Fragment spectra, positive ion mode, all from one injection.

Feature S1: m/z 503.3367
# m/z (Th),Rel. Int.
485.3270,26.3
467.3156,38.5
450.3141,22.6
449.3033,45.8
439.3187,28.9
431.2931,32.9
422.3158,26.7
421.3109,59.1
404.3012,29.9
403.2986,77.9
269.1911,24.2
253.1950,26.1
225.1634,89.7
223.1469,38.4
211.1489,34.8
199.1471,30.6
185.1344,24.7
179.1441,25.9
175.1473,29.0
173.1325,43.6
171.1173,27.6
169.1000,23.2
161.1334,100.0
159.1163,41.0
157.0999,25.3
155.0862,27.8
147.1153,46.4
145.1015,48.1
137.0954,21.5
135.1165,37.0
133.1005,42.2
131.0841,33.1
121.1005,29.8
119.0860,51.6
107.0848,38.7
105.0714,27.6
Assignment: The ion is C30H47O6+. (p = 0.99). It comes off at 315 s.
Fragment ions: m/z 485.3270 C30H45O5+ (H2O lost); m/z 467.3156 C30H43O4+ (2 H2O lost); m/z 450.3141 C30H42O3+•; m/z 421.3109 C29H41O2+ (CH6O4 lost); m/z 403.2986 C29H39O+ (CH8O5 lost); m/z 253.1950 C19H25+; m/z 225.1634 C17H21+; m/z 211.1489 C16H19+; m/z 175.1473 C13H19+; m/z 173.1325 C13H17+; m/z 171.1173 C13H15+; m/z 161.1334 C12H17+; m/z 159.1163 C12H15+; m/z 155.0862 C12H11+; m/z 145.1015 C11H13+; m/z 137.0954 C9H13O+; m/z 135.1165 C10H15+; m/z 133.1005 C10H13+; m/z 121.1005 C9H13+; m/z 119.0860 C9H11+; m/z 107.0848 C8H11+

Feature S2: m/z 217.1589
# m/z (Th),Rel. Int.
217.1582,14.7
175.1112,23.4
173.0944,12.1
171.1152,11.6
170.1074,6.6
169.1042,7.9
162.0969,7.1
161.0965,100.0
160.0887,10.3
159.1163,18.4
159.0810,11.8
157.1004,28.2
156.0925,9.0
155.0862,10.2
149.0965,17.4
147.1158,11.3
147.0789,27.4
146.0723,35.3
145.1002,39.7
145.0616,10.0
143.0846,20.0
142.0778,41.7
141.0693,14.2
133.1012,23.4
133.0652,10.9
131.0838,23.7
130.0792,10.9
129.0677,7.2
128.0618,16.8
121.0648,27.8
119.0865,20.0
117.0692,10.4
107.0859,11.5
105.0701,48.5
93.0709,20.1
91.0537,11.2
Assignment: The ion is C15H21O+. (p = 1.00). It comes off at 319 s.
Fragment ions: m/z 217.1582 C15H21O+ (precursor); m/z 175.1112 C12H15O+ (C3H6 lost); m/z 161.0965 C11H13O+ (C4H8 lost); m/z 160.0887 C11H12O+•; m/z 159.1163 C12H15+ (C3H6O lost); m/z 159.0810 C11H11O+ (C4H10 lost); m/z 157.1004 C12H13+ (C3H8O lost); m/z 155.0862 C12H11+ (C3H10O lost); m/z 149.0965 C10H13O+ (C5H8 lost); m/z 146.0723 C10H10O+•; m/z 143.0846 C11H11+ (C4H10O lost); m/z 142.0778 C11H10+•; m/z 133.1012 C10H13+ (C5H8O lost); m/z 133.0652 C9H9O+ (C6H12 lost); m/z 128.0618 C10H8+•; m/z 121.0648 C8H9O+ (C7H12 lost); m/z 119.0865 C9H11+ (C6H10O lost); m/z 117.0692 C9H9+ (C6H12O lost); m/z 107.0859 C8H11+ (C7H10O lost); m/z 105.0701 C8H9+ (C7H12O lost); m/z 93.0709 C7H9+ (C8H12O lost); m/z 91.0537 C7H7+ (C8H14O lost)

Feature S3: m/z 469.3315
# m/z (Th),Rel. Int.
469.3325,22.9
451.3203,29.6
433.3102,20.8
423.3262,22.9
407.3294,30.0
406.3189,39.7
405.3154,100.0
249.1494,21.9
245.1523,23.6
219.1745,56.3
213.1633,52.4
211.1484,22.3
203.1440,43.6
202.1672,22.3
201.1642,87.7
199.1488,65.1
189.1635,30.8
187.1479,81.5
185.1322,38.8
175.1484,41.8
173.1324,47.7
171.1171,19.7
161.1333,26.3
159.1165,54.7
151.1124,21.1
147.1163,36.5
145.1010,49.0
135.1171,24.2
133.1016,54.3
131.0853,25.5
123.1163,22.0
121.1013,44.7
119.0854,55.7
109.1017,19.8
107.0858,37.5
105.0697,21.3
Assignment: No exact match. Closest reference: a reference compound, C=C(C)C1CCC2(C(=O)O)CCC3(C)C(CCC4C5(C)CCC(=O)C(C)(C)C5C(O)CC43C)C12 ([M+H]+ 471.3469), shifted by -2.0157 (-H2). 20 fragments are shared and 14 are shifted. So [M+H]+ of C30H44O4. Suggests two fewer hydrogens (one more ring or double bond). Treat the relationship as a lead only. It comes off at 323 s.
Fragment ions: m/z 469.3325 C30H45O4+ (precursor); m/z 451.3203 C30H43O3+ (H2O lost); m/z 433.3102 C30H41O2+ (2 H2O lost); m/z 405.3154 C29H41O+ (CH2O2 + H2O lost); m/z 219.1745 C15H23O+; m/z 213.1633 C16H21+; m/z 211.1484 C16H19+; m/z 203.1440 C14H19O+; m/z 201.1642 C15H21+; m/z 199.1488 C15H19+; m/z 189.1635 C14H21+; m/z 187.1479 C14H19+; m/z 185.1322 C14H17+; m/z 175.1484 C13H19+; m/z 173.1324 C13H17+; m/z 171.1171 C13H15+; m/z 161.1333 C12H17+; m/z 159.1165 C12H15+; m/z 147.1163 C11H15+; m/z 145.1010 C11H13+; m/z 135.1171 C10H15+; m/z 133.1016 C10H13+; m/z 131.0853 C10H11+; m/z 123.1163 C9H15+; m/z 121.1013 C9H13+; m/z 119.0854 C9H11+; m/z 109.1017 C8H13+; m/z 107.0858 C8H11+; m/z 105.0697 C8H9+

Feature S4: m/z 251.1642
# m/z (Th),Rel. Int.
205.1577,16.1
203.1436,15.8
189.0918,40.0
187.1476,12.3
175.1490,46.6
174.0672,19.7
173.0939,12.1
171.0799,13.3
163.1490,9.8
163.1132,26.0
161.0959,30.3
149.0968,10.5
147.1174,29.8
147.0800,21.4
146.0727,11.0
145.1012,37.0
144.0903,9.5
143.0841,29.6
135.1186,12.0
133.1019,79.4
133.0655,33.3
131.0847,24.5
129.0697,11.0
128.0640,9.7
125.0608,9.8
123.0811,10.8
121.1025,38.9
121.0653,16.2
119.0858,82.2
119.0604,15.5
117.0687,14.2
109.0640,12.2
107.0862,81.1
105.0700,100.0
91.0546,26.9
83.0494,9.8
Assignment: C15H23O3+; most likely C15H22O3 as [M+H]+. No structure assigned. (p = 1.00). It comes off at 327 s.
Fragment ions: m/z 205.1577 C14H21O+ (CH2O2 lost); m/z 203.1436 C14H19O+ (CH4O2 lost); m/z 189.0918 C12H13O2+ (C3H10O lost); m/z 187.1476 C14H19+ (CH2O2 + H2O lost); m/z 175.1490 C13H19+ (C2H4O3 lost); m/z 171.0799 C12H11O+ (C3H12O2 lost); m/z 163.1490 C12H19+ (C3H4O3 lost); m/z 161.0959 C11H13O+ (C4H10O2 lost); m/z 149.0968 C10H13O+ (C5H10O2 lost); m/z 147.1174 C11H15+ (C4H8O3 lost); m/z 147.0800 C10H11O+ (C5H12O2 lost); m/z 146.0727 C10H10O+•; m/z 145.1012 C11H13+ (C4H10O3 lost); m/z 133.1019 C10H13+ (C5H10O3 lost); m/z 133.0655 C9H9O+ (C6H14O2 lost); m/z 131.0847 C10H11+ (C5H12O3 lost); m/z 129.0697 C10H9+ (C5H14O3 lost); m/z 123.0811 C8H11O+ (C7H12O2 lost); m/z 121.0653 C8H9O+ (C7H14O2 lost); m/z 119.0858 C9H11+ (C6H12O3 lost); m/z 109.0640 C7H9O+ (C8H14O2 lost); m/z 107.0862 C8H11+ (C7H12O3 lost); m/z 105.0700 C8H9+ (C7H14O3 lost); m/z 91.0546 C7H7+ (C8H16O3 lost); m/z 83.0494 C5H7O+ (C10H16O2 lost)
Ranked candidates for C15H22O3 [M+H]+: 0.18 Warburganal, CC1(C)CCCC2(C)C1CC=C(C=O)C2(O)C=O; 0.06 CC1CC=C2C1CC1(O)C(=O)CC2(C)C1(C)CO; 0.05 Drechslerine F, CC(C)C1CCC2(C)C3COC(=O)C3C1C21CO1; 0.04 CC1CC(=O)C2C(C)(C)CCCC23C(=O)OCC13; 0.67 not listed

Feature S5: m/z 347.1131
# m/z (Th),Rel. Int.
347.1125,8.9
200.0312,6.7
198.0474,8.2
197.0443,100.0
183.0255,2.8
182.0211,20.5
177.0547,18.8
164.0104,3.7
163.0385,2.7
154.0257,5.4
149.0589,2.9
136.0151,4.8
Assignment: Level 3: related to the [M+H]+ ion of 2',3-Dihydroxy-4,4',6'-Trimethoxychalcone, COc1cc(O)c(C(=O)C=Cc2ccc(OC)c(O)c2)c(OC)c1, with +O (+15.9949 Da). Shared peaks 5, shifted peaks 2. So [M+H]+ of C18H18O7. Most simply an extra oxygen (hydroxylated or oxidized form), position undetermined. The formula is firmer than the structure. It comes off at 328 s.
Fragment ions: m/z 347.1125 C18H19O7+ (precursor); m/z 197.0443 C9H9O5+ (C9H10O2 lost); m/z 182.0211 C8H6O5+•; m/z 177.0547 C10H9O3+ (C8H10O4 lost); m/z 149.0589 C9H9O2+ (C9H10O5 lost)

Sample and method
Source given for the study: food metagenome
MS platform: maXis
Sample metadata: food type: Lavendar; setting: food; method: C18 RP-UHPLC, positive mode, Bruker maXis Impact; material: lavender; extract: ethanol
Study: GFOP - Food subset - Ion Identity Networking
Keywords: GFOP, Food, FoodOmics, untargeted metabolomics
Accession: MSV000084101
